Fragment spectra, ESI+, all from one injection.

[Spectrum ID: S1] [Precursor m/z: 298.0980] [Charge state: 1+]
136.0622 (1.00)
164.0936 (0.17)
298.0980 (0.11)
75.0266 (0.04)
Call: 5'-methylthioadenosine, CSCC1OC(n2cnc3c(N)ncnc32)C(O)C1O; C11H15N5O3S, [M+H]+. No standard was run. Likely class: 5'-deoxyribonucleosides. Confidence 0.93. Retention 1.3 min.
Peaks:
  136.0622 C5H6N5+ protonated adenine
  164.0936 C7H10N5+
  298.0980 precursor
Candidates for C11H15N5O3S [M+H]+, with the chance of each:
  5'-methylthioadenosine, CSCC1OC(n2cnc3c(N)ncnc32)C(O)C1O 93%
  something else 7%

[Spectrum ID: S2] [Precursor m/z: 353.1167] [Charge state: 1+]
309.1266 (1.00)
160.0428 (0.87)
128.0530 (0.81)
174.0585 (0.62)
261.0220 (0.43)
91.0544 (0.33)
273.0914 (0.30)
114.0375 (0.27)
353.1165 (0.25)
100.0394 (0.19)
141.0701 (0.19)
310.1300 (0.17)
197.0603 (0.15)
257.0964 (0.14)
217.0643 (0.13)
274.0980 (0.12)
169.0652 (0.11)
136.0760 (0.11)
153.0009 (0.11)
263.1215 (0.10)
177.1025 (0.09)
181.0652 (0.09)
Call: C16H21N2O5S+; most likely C16H20N2O5S as [M+H]+. No structure assigned. Likely class: Carboxylic acids and derivatives. Confidence 0.92. Retention 5.1 min.
Peaks:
  91.0544 C7H7+
  100.0394 C4H6NO2+
  114.0375 C5H8NS+
  128.0530 C6H10NS+
  136.0760 C8H10NO+
  141.0701 C11H9+
  153.0009 C7H5O2S+
  160.0428 C6H10NO2S+
  174.0585 C7H12NO2S+
  177.1025 C10H13N2O+
  217.0643 C8H13N2O3S+
  257.0964 C11H17N2O3S+ (loss of C5H4O2)
  261.0220 C13H9O4S+ (loss of C3H12N2O)
  263.1215 C14H19N2OS+ (loss of C2H2O4)
  273.0914 C11H17N2O4S+ (loss of C5H4O)
  274.0980 C11H18N2O4S+•
  309.1266 C15H21N2O3S+ (loss of CO2)
  353.1165 precursor
Candidates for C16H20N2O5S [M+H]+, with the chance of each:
  Benzylpenicilloic acid, CC1(C)SC(C(NC(=O)Cc2ccccc2)C(=O)O)NC1C(=O)O 47%
  CC1(C)C(C(=O)O)N2C(=O)C(NC(=O)Cc3ccccc3)C2[SH]1O 13%
  CC1(C)SCC(NC(=O)OCc2ccccc2)C(=O)NC1C(=O)O 4%
  something else 36%

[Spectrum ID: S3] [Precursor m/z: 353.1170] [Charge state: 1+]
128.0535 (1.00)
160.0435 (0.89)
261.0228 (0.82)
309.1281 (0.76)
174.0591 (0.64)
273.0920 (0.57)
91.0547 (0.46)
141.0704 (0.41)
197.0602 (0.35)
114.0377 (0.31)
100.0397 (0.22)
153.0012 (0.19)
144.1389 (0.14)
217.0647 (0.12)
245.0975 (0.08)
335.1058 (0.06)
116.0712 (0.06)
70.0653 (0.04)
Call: C16H21N2O5S+; most likely C16H20N2O5S as [M+H]+. No structure assigned. Likely class: Carboxylic acids and derivatives. Confidence 0.91. Retention 6.9 min.
Peaks:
  70.0653 C4H8N+
  91.0547 C7H7+
  100.0397 C4H6NO2+
  114.0377 C5H8NS+
  116.0712 C5H10NO2+
  128.0535 C6H10NS+
  141.0704 C11H9+
  153.0012 C7H5O2S+
  160.0435 C6H10NO2S+
  174.0591 C7H12NO2S+
  217.0647 C8H13N2O3S+
  261.0228 C13H9O4S+ (loss of C3H12N2O)
  273.0920 C11H17N2O4S+ (loss of C5H4O)
  309.1281 C15H21N2O3S+ (loss of CO2)
  335.1058 C16H19N2O4S+ (loss of H2O)
Candidates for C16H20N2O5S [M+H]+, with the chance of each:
  Benzylpenicilloic acid, CC1(C)SC(C(NC(=O)Cc2ccccc2)C(=O)O)NC1C(=O)O 47%
  CC1(C)C(C(=O)O)N2C(=O)C(NC(=O)Cc3ccccc3)C2[SH]1O 13%
  CC1(C)SCC(NC(=O)OCc2ccccc2)C(=O)NC1C(=O)O 4%
  something else 36%

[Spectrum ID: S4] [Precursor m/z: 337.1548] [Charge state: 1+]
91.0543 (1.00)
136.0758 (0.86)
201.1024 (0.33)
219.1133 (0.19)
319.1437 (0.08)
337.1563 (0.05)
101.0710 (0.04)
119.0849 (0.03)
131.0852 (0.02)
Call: The ion is C20H21N2O3+. Confidence 0.98. Retention 7.3 min.
Peaks:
  91.0543 C7H7+
  136.0758 C8H10NO+
  201.1024 C12H13N2O+
  219.1133 C12H15N2O2+
  319.1437 C20H19N2O2+ (loss of H2O)
  337.1563 precursor

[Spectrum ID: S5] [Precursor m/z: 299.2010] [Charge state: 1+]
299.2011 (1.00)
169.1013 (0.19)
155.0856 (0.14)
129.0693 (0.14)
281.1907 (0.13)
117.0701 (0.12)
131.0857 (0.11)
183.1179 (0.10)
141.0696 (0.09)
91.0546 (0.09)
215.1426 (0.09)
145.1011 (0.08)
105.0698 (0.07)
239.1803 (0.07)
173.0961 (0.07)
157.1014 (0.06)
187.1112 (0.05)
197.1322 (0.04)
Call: The ion is C20H27O2+. Confidence 1.00. Retention 8.3 min.
Peaks:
  91.0546 C7H7+
  105.0698 C8H9+
  117.0701 C9H9+
  129.0693 C10H9+
  131.0857 C10H11+
  141.0696 C11H9+
  145.1011 C11H13+
  155.0856 C12H11+
  157.1014 C12H13+
  169.1013 C13H13+
  173.0961 C12H13O+
  183.1179 C14H15+
  197.1322 C15H17+
  239.1803 C18H23+ (loss of C2H4O2)
  281.1907 C20H25O+ (loss of H2O)
  299.2011 precursor
Candidates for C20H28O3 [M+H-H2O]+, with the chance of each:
  15-deoxy-PGJ2, CCCCCC=CC=C1C(=O)C=CC1CC=CCCCC(=O)O 34%
  8-deoxy-J2-IsoP, CCCCCC1C(=O)C=CC1=CC=CCC=CCCCC(=O)O 6%
  15-deoxy-Delta(12,14)-prostaglandin A2, CCCCCC=CC=C1C=CC(=O)C1CC=CCCCC(=O)O 4%
  something else 56%

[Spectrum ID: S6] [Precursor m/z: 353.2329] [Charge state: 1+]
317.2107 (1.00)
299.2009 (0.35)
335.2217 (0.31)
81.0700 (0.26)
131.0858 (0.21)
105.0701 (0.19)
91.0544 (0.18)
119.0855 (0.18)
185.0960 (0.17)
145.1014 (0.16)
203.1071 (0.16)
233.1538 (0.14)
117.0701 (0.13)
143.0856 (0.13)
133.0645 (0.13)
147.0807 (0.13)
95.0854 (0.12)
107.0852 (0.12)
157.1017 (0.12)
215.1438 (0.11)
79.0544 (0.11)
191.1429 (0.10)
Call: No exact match. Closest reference: dinoprost, CCCCCC(O)C=CC1C(O)CC(O)C1CC=CCCCC(=O)O ([M+H-H2O]+ 337.2373), shifted by +15.9949 (+O). Ion formula C20H33O5+. The formula is firmer than the structure. Retention 8.5 min.
Peaks:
  79.0544 C6H7+
  81.0700 C6H9+
  91.0544 C7H7+
  95.0854 C7H11+
  105.0701 C8H9+
  107.0852 C8H11+
  117.0701 C9H9+
  119.0855 C9H11+
  131.0858 C10H11+
  133.0645 C9H9O+
  143.0856 C11H11+
  145.1014 C11H13+
  147.0807 C10H11O+
  157.1017 C12H13+
  191.1429 C13H19O+
  233.1538 C15H21O2+
  299.2009 C20H27O2+ (loss of 3 H2O)
  317.2107 C20H29O3+ (loss of 2 H2O)
  335.2217 C20H31O4+ (loss of H2O)

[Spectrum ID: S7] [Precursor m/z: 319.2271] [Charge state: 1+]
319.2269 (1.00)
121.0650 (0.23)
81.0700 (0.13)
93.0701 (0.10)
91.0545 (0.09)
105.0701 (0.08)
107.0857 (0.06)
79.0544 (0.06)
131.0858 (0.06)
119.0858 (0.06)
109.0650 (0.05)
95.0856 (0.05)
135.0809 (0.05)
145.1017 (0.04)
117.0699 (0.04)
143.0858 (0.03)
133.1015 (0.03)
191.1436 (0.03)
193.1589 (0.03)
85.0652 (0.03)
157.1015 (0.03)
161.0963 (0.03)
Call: The ion is C20H31O3+. Confidence 1.00. Retention 8.6 min.
Peaks:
  79.0544 C6H7+
  81.0700 C6H9+
  85.0652 C5H9O+
  91.0545 C7H7+
  93.0701 C7H9+
  95.0856 C7H11+
  105.0701 C8H9+
  107.0857 C8H11+
  109.0650 C7H9O+
  117.0699 C9H9+
  119.0858 C9H11+
  121.0650 C8H9O+
  131.0858 C10H11+
  133.1015 C10H13+
  135.0809 C9H11O+
  143.0858 C11H11+
  145.1017 C11H13+
  157.1015 C12H13+
  161.0963 C11H13O+
  191.1436 C13H19O+
  193.1589 C13H21O+
  319.2269 precursor
Candidates, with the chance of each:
  CCCCCCC=CC1=C(CC=CCCCC(=O)O)C(=O)CC1 as [M+H]+ 13%
  Prostaglandin A1, CCCCCC(O)C=CC1C=CC(=O)C1CCCCCCC(=O)O as [M+H-H2O]+ 5%
  CCCCCC=CC=C1C(=O)CCC1CC=CCCCC(=O)O as [M+H]+ 4%
  CCCCCC(O)C=CC1=C(CCCCCCC(=O)O)CCC1=O as [M+H-H2O]+ 3%
  something else 75%

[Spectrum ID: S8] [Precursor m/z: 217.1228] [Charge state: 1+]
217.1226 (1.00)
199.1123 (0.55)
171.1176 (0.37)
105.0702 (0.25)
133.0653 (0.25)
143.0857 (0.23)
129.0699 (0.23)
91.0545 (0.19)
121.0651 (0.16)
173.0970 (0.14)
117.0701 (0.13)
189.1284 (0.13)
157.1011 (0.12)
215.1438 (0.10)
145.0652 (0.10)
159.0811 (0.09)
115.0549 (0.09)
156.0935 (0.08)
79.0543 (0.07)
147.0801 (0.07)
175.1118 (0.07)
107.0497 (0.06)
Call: The ion is C14H17O2+. Confidence 1.00. Retention 9.4 min.
Peaks:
  79.0543 C6H7+
  91.0545 C7H7+
  105.0702 C8H9+
  107.0497 C7H7O+
  115.0549 C9H7+
  117.0701 C9H9+
  121.0651 C8H9O+ (loss of C6H8O)
  129.0699 C10H9+ (loss of C4H8O2)
  133.0653 C9H9O+ (loss of C5H8O)
  143.0857 C11H11+ (loss of C3H6O2)
  145.0652 C10H9O+ (loss of C4H8O)
  147.0801 C10H11O+ (loss of C4H6O)
  156.0935 C12H12+•
  157.1011 C12H13+ (loss of C2H4O2)
  159.0811 C11H11O+ (loss of C3H6O)
  171.1176 C13H15+ (loss of CH2O2)
  173.0970 C12H13O+ (loss of C2H4O)
  175.1118 C12H15O+ (loss of C2H2O)
  189.1284 C13H17O+ (loss of CO)
  199.1123 C14H15O+ (loss of H2O)
  217.1226 precursor

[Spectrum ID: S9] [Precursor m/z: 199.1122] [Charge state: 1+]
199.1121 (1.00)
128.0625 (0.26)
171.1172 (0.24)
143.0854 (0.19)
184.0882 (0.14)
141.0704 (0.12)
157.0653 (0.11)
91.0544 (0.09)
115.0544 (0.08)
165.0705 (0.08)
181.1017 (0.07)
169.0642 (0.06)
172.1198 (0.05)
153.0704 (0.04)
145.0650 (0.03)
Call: The ion is C14H15O+. Confidence 1.00. Retention 9.4 min.
Peaks:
  91.0544 C7H7+
  115.0544 C9H7+ (loss of C5H8O)
  128.0625 C10H8+•
  141.0704 C11H9+ (loss of C3H6O)
  143.0854 C11H11+ (loss of C3H4O)
  145.0650 C10H9O+ (loss of C4H6)
  153.0704 C12H9+ (loss of C2H6O)
  157.0653 C11H9O+ (loss of C3H6)
  165.0705 C13H9+ (loss of CH6O)
  171.1172 C13H15+ (loss of CO)
  181.1017 C14H13+ (loss of H2O)
  184.0882 C13H12O+•
  199.1121 precursor

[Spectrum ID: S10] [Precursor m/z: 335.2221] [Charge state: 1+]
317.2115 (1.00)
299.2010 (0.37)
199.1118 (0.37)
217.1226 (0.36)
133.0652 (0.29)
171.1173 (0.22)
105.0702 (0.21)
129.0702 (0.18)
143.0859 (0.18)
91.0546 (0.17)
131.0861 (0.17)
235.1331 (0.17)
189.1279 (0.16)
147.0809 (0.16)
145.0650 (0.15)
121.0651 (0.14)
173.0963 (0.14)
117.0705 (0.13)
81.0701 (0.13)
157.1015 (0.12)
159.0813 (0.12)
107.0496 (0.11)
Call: The ion is C20H31O4+. Confidence 1.00. Retention 9.5 min.
Peaks:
  81.0701 C6H9+
  91.0546 C7H7+
  105.0702 C8H9+
  107.0496 C7H7O+
  117.0705 C9H9+
  121.0651 C8H9O+
  129.0702 C10H9+
  131.0861 C10H11+
  133.0652 C9H9O+
  143.0859 C11H11+
  145.0650 C10H9O+
  147.0809 C10H11O+
  157.1015 C12H13+
  159.0813 C11H11O+
  171.1173 C13H15+
  173.0963 C12H13O+
  189.1279 C13H17O+
  217.1226 C14H17O2+
  235.1331 C14H19O3+
  299.2010 C20H27O2+ (loss of 2 H2O)
  317.2115 C20H29O3+ (loss of H2O)
Candidates, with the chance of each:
  delta-12-PGJ2 (LMFA03010020), CCCCCC(O)CC=C1C(=O)C=CC1CC=CCCCC(=O)O as [M+H]+ 35%
  delta-12-Prostaglandin D2, CCCCCC(O)CC=C1C(=O)CC(O)C1CC=CCCCC(=O)O as [M+H-H2O]+ 14%
  something else 51%

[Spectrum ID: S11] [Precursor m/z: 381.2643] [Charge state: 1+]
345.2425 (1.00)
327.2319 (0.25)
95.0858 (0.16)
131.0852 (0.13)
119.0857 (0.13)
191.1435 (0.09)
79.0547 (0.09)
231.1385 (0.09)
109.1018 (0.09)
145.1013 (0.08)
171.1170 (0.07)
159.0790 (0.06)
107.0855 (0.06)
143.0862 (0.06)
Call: The ion is C22H37O5+. Confidence 0.97. Retention 9.5 min.
Peaks:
  79.0547 C6H7+
  95.0858 C7H11+
  107.0855 C8H11+
  109.1018 C8H13+
  119.0857 C9H11+
  131.0852 C10H11+
  143.0862 C11H11+
  145.1013 C11H13+
  171.1170 C13H15+
  191.1435 C13H19O+
  327.2319 C22H31O2+ (loss of 3 H2O)
  345.2425 C22H33O3+ (loss of 2 H2O)
Candidates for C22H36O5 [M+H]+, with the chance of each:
  Dihomo-PGI2, CCCCCC(O)C=CC1C(O)CC2OC(=CCCCCCC(=O)O)CC21 17%
  CCCCCC(O)C=CC1C(CCCCCCC(=O)O)=C(C(C)=O)CC1O 4%
  something else 79%

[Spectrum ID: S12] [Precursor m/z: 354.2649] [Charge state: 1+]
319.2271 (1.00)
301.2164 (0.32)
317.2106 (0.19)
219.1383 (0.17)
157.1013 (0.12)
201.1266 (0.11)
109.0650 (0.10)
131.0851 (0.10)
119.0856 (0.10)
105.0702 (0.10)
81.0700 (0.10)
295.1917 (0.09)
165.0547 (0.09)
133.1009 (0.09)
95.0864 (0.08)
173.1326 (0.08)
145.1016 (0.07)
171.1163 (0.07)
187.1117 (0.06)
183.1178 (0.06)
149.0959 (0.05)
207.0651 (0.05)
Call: C20H36NO4+; most likely C20H32O4 as [M+NH4]+. No structure assigned. Confidence 0.98. Retention 10.0 min.
Peaks:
  81.0700 C6H9+
  95.0864 C7H11+
  105.0702 C8H9+
  109.0650 C7H9O+
  119.0856 C9H11+
  131.0851 C10H11+
  133.1009 C10H13+
  145.1016 C11H13+
  149.0959 C10H13O+
  157.1013 C12H13+
  165.0547 C9H9O3+
  173.1326 C13H17+
  183.1178 C14H15+
  187.1117 C13H15O+
  295.1917 C17H27O4+ (loss of C3H9N)
  301.2164 C20H29O2+ (loss of 2 H2O + NH3)
  319.2271 C20H31O3+ (loss of H2O + NH3)
Candidates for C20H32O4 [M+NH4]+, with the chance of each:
  Prostaglandin A1, CCCCCC(O)C=CC1C=CC(=O)C1CCCCCCC(=O)O 47%
  CCCCCC(O)C=CC1=C(CCCCCCC(=O)O)CCC1=O 18%
  8-[2-oxo-5-[(E)-3-oxohept-1-enyl]cyclopentyl]octanoic acid, CCCCC(=O)C=CC1CCC(=O)C1CCCCCCCC(=O)O 4%
  something else 31%

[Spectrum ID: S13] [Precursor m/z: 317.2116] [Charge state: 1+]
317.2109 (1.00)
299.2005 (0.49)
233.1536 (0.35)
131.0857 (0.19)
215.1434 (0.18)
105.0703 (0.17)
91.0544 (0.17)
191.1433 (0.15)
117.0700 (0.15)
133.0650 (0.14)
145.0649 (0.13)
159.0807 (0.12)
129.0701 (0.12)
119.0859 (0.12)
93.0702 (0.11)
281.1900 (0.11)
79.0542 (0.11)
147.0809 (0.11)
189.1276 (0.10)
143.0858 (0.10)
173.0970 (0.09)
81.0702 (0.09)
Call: The ion is C20H29O3+. Confidence 1.00. Retention 10.0 min.
Peaks:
  79.0542 C6H7+
  81.0702 C6H9+
  91.0544 C7H7+
  93.0702 C7H9+
  105.0703 C8H9+
  117.0700 C9H9+
  119.0859 C9H11+
  129.0701 C10H9+
  131.0857 C10H11+
  133.0650 C9H9O+
  143.0858 C11H11+
  145.0649 C10H9O+
  147.0809 C10H11O+
  159.0807 C11H11O+
  173.0970 C12H13O+
  189.1276 C13H17O+
  191.1433 C13H19O+
  215.1434 C15H19O+
  233.1536 C15H21O2+ (loss of C5H8O)
  281.1900 C20H25O+ (loss of 2 H2O)
  299.2005 C20H27O2+ (loss of H2O)
  317.2109 precursor

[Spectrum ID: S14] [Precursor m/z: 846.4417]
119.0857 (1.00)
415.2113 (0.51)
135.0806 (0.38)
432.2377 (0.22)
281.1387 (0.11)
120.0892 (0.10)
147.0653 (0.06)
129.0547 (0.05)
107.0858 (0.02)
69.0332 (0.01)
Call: Not annotated. Retention 10.2 min.

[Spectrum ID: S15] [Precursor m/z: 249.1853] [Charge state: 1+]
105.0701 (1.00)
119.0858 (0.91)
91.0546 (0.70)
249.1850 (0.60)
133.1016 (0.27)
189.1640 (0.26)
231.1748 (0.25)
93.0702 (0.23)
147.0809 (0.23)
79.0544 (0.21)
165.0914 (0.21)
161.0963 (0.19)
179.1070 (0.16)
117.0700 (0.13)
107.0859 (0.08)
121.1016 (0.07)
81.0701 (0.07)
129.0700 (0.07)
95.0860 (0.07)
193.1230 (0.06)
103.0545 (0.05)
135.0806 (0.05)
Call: C16H25O2+; most likely C16H24O2 as [M+H]+. No structure assigned. Confidence 0.75. Retention 10.4 min.
Peaks:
  79.0544 C6H7+
  81.0701 C6H9+
  91.0546 C7H7+
  93.0702 C7H9+
  95.0860 C7H11+
  103.0545 C8H7+
  105.0701 C8H9+
  107.0859 C8H11+
  117.0700 C9H9+
  119.0858 C9H11+
  121.1016 C9H13+
  129.0700 C10H9+
  133.1016 C10H13+
  135.0806 C9H11O+
  147.0809 C10H11O+
  161.0963 C11H13O+ (loss of C5H12O)
  165.0914 C10H13O2+ (loss of C6H12)
  179.1070 C11H15O2+ (loss of C5H10)
  189.1640 C14H21+ (loss of C2H4O2)
  193.1230 C12H17O2+ (loss of C4H8)
  231.1748 C16H23O+ (loss of H2O)
  249.1850 precursor

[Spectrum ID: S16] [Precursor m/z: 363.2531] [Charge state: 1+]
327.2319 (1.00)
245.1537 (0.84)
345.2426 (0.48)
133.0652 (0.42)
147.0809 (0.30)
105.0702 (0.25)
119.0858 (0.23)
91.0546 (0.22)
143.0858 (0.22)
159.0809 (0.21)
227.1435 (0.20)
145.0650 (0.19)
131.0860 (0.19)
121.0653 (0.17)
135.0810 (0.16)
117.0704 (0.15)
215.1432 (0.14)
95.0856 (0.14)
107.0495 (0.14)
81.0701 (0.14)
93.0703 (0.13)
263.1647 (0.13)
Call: The ion is C22H35O4+. Confidence 1.00. Retention 10.4 min.
Peaks:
  81.0701 C6H9+
  91.0546 C7H7+
  93.0703 C7H9+
  95.0856 C7H11+
  105.0702 C8H9+
  107.0495 C7H7O+
  117.0704 C9H9+
  119.0858 C9H11+
  121.0653 C8H9O+
  131.0860 C10H11+
  133.0652 C9H9O+
  135.0810 C9H11O+
  143.0858 C11H11+
  145.0650 C10H9O+
  147.0809 C10H11O+
  159.0809 C11H11O+
  215.1432 C15H19O+
  245.1537 C16H21O2+
  263.1647 C16H23O3+
  327.2319 C22H31O2+ (loss of 2 H2O)
  345.2426 C22H33O3+ (loss of H2O)

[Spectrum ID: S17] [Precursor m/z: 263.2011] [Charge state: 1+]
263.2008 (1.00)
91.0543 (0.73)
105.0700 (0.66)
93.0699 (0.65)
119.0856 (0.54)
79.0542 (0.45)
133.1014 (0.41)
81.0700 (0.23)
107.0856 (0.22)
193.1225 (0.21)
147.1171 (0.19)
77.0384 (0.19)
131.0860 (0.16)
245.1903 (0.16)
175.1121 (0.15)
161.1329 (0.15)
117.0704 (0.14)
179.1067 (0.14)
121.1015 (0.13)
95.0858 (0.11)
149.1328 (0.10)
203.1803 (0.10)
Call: The ion is C17H27O2+. Confidence 1.00. Retention 10.7 min.
Peaks:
  77.0384 C6H5+
  79.0542 C6H7+
  81.0700 C6H9+
  91.0543 C7H7+
  93.0699 C7H9+
  95.0858 C7H11+
  105.0700 C8H9+
  107.0856 C8H11+
  117.0704 C9H9+
  119.0856 C9H11+
  121.1015 C9H13+
  131.0860 C10H11+
  133.1014 C10H13+
  147.1171 C11H15+
  149.1328 C11H17+
  161.1329 C12H17+
  175.1121 C12H15O+ (loss of C5H12O)
  179.1067 C11H15O2+ (loss of C6H12)
  193.1225 C12H17O2+ (loss of C5H10)
  203.1803 C15H23+ (loss of C2H4O2)
  245.1903 C17H25O+ (loss of H2O)
  263.2008 precursor

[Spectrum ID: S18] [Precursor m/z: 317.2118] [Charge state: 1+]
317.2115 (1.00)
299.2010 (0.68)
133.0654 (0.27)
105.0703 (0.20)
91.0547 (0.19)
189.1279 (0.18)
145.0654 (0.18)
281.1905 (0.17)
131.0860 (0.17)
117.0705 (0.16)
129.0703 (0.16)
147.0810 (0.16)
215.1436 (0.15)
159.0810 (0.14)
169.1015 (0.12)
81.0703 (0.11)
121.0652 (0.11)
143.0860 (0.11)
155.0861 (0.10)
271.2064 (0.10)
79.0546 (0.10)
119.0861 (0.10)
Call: The ion is C20H29O3+. Confidence 1.00. Retention 11.3 min.
Peaks:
  79.0546 C6H7+
  81.0703 C6H9+
  91.0547 C7H7+
  105.0703 C8H9+
  117.0705 C9H9+
  119.0861 C9H11+
  121.0652 C8H9O+
  129.0703 C10H9+
  131.0860 C10H11+
  133.0654 C9H9O+
  143.0860 C11H11+
  145.0654 C10H9O+
  147.0810 C10H11O+
  155.0861 C12H11+
  159.0810 C11H11O+
  169.1015 C13H13+
  189.1279 C13H17O+
  215.1436 C15H19O+
  271.2064 C19H27O+ (loss of CH2O2)
  281.1905 C20H25O+ (loss of 2 H2O)
  299.2010 C20H27O2+ (loss of H2O)
  317.2115 precursor

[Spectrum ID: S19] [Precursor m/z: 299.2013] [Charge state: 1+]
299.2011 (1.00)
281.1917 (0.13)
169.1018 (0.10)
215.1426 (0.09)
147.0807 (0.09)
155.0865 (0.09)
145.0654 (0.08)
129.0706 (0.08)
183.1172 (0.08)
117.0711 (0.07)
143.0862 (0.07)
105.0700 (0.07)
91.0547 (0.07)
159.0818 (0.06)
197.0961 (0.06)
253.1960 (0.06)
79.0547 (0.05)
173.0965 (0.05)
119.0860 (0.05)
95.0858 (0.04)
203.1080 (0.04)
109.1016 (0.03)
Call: The ion is C20H27O2+. Another ion of the same compound would help confirm this. Confidence 0.98. Retention 11.3 min.
Peaks:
  79.0547 C6H7+
  91.0547 C7H7+
  95.0858 C7H11+
  105.0700 C8H9+
  109.1016 C8H13+
  117.0711 C9H9+
  119.0860 C9H11+
  129.0706 C10H9+
  143.0862 C11H11+
  145.0654 C10H9O+
  147.0807 C10H11O+
  155.0865 C12H11+
  159.0818 C11H11O+
  169.1018 C13H13+
  173.0965 C12H13O+
  183.1172 C14H15+
  197.0961 C14H13O+
  203.1080 C13H15O2+ (loss of C7H12)
  253.1960 C19H25+ (loss of CH2O2)
  281.1917 C20H25O+ (loss of H2O)
  299.2011 precursor

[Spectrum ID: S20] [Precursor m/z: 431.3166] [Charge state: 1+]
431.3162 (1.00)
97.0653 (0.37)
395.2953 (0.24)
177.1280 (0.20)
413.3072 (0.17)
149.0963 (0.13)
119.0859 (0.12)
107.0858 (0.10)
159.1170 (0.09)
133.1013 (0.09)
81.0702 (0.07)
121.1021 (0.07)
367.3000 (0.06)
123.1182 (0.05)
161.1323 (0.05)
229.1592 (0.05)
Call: The ion is C27H43O4+. Likely class: Steroids and steroid derivatives. Confidence 1.00. Retention 11.6 min.
Peaks:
  81.0702 C6H9+
  97.0653 C6H9O+
  107.0858 C8H11+
  119.0859 C9H11+
  121.1021 C9H13+
  123.1182 C9H15+
  133.1013 C10H13+
  149.0963 C10H13O+
  159.1170 C12H15+
  161.1323 C12H17+
  177.1280 C12H17O+
  229.1592 C16H21O+
  367.3000 C26H39O+ (loss of CH2O2 + H2O)
  395.2953 C27H39O2+ (loss of 2 H2O)
  413.3072 C27H41O3+ (loss of H2O)
  431.3162 precursor

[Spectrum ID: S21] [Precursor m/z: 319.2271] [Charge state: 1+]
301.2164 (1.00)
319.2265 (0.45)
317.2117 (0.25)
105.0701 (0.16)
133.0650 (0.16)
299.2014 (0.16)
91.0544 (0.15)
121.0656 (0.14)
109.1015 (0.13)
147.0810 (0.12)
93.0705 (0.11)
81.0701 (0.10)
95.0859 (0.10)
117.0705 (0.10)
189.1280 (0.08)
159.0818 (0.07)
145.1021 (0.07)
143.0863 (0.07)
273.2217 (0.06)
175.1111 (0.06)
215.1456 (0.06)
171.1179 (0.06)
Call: The ion is C20H31O3+. Confidence 1.00. Retention 11.7 min.
Peaks:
  81.0701 C6H9+
  91.0544 C7H7+
  93.0705 C7H9+
  95.0859 C7H11+
  105.0701 C8H9+
  109.1015 C8H13+
  117.0705 C9H9+
  121.0656 C8H9O+
  133.0650 C9H9O+
  143.0863 C11H11+
  145.1021 C11H13+
  147.0810 C10H11O+
  159.0818 C11H11O+
  171.1179 C13H15+
  189.1280 C13H17O+
  273.2217 C19H29O+ (loss of CH2O2)
  301.2164 C20H29O2+ (loss of H2O)
  319.2265 precursor
Candidates, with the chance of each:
  Prostaglandin A1, CCCCCC(O)C=CC1C=CC(=O)C1CCCCCCC(=O)O as [M+H-H2O]+ 16%
  Epoxyeicosatetraenoic acid, O=C(O)CCCCCCCCCCCC=CC=CC=CC1=CO1 as [M+H]+ 14%
  CCCCCC(O)C=CC1=C(CCCCCCC(=O)O)CCC1=O as [M+H-H2O]+ 14%
  15-deoxy--delta12,14-Prostaglandin A1, CCCCCC=CC=C1C=CC(=O)C1CCCCCCC(=O)O as [M+H]+ 14%
  CCCCCC=CC=C1C(=O)C=CC1CCCCCCC(=O)O as [M+H]+ 10%
  something else 32%

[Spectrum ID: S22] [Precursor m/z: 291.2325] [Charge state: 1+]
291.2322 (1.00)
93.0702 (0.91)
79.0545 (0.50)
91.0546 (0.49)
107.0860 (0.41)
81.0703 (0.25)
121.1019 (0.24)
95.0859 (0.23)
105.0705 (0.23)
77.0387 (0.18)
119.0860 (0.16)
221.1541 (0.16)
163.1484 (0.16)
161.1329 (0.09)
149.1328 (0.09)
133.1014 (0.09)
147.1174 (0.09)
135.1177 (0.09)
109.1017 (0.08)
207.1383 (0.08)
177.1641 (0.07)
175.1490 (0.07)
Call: The ion is C19H31O2+. Likely class: Fatty Acyls. Confidence 1.00. Retention 11.9 min.
Peaks:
  77.0387 C6H5+
  79.0545 C6H7+
  81.0703 C6H9+
  91.0546 C7H7+
  93.0702 C7H9+
  95.0859 C7H11+
  105.0705 C8H9+
  107.0860 C8H11+
  109.1017 C8H13+
  119.0860 C9H11+
  121.1019 C9H13+
  133.1014 C10H13+
  135.1177 C10H15+
  147.1174 C11H15+
  149.1328 C11H17+
  161.1329 C12H17+
  163.1484 C12H19+
  175.1490 C13H19+
  177.1641 C13H21+
  207.1383 C13H19O2+ (loss of C6H12)
  221.1541 C14H21O2+ (loss of C5H10)
  291.2322 precursor

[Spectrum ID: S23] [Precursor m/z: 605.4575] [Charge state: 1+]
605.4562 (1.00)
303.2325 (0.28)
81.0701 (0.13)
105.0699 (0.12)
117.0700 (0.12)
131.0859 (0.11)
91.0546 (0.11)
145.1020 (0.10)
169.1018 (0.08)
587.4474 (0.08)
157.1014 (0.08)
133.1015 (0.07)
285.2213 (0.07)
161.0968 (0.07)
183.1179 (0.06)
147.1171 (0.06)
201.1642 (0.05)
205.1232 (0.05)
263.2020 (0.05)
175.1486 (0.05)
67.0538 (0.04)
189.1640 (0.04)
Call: The ion is C40H61O4+. Confidence 0.99. Retention 12.2 min.
Peaks:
  67.0538 C5H7+
  81.0701 C6H9+
  91.0546 C7H7+
  105.0699 C8H9+
  117.0700 C9H9+
  131.0859 C10H11+
  133.1015 C10H13+
  145.1020 C11H13+
  147.1171 C11H15+
  157.1014 C12H13+
  161.0968 C11H13O+
  169.1018 C13H13+
  175.1486 C13H19+
  183.1179 C14H15+
  189.1640 C14H21+
  201.1642 C15H21+
  205.1232 C13H17O2+
  263.2020 C17H27O2+
  285.2213 C20H29O+
  303.2325 C20H31O2+
  587.4474 C40H59O3+ (loss of H2O)
  605.4562 precursor

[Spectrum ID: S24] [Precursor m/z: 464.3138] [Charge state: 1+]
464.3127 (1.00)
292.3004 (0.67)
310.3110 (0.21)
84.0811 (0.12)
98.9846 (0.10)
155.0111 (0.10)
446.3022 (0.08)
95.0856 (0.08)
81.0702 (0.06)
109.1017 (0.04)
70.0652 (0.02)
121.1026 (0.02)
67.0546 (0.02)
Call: C23H47NO6P+; most likely C23H46NO6P as [M+H]+. No structure assigned. Likely class: Glycerophospholipids. Confidence 0.96. Retention 12.3 min.
Peaks:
  81.0702 C6H9+
  84.0811 C5H10N+
  95.0856 C7H11+
  98.9846 H4O4P+
  109.1017 C8H13+
  155.0111 C3H8O5P+
  292.3004 C20H38N+
  310.3110 C20H40NO+
  464.3127 precursor
Candidates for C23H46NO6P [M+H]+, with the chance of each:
  CCCCCC=CCC=CCCCCCCCCNCCOP(=O)(O)OCC(O)CO (in silico) 13%
  something else 87%

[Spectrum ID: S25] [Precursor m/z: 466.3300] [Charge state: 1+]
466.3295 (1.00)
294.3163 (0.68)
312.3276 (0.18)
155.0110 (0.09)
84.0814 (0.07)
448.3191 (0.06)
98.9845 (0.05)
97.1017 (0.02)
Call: C23H49NO6P+; most likely C23H48NO6P as [M+H]+. No structure assigned. Likely class: Glycerophospholipids. Confidence 0.95. Retention 13.2 min.
Peaks:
  84.0814 C5H10N+
  98.9845 H4O4P+
  155.0110 C3H8O5P+
  294.3163 C20H40N+
  312.3276 C20H42NO+
  448.3191 C23H47NO5P+ (loss of H2O)
  466.3295 precursor

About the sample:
Sample origin: Mus musculus
Mass spectrometer: impact II
Preparation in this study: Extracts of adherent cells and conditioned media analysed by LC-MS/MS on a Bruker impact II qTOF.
This injection: material: conditioned medium; dose: MOI 20; treatment: exposed to B. thailandensis; strain: RAW264.7; time: 24 h post exposure
Title: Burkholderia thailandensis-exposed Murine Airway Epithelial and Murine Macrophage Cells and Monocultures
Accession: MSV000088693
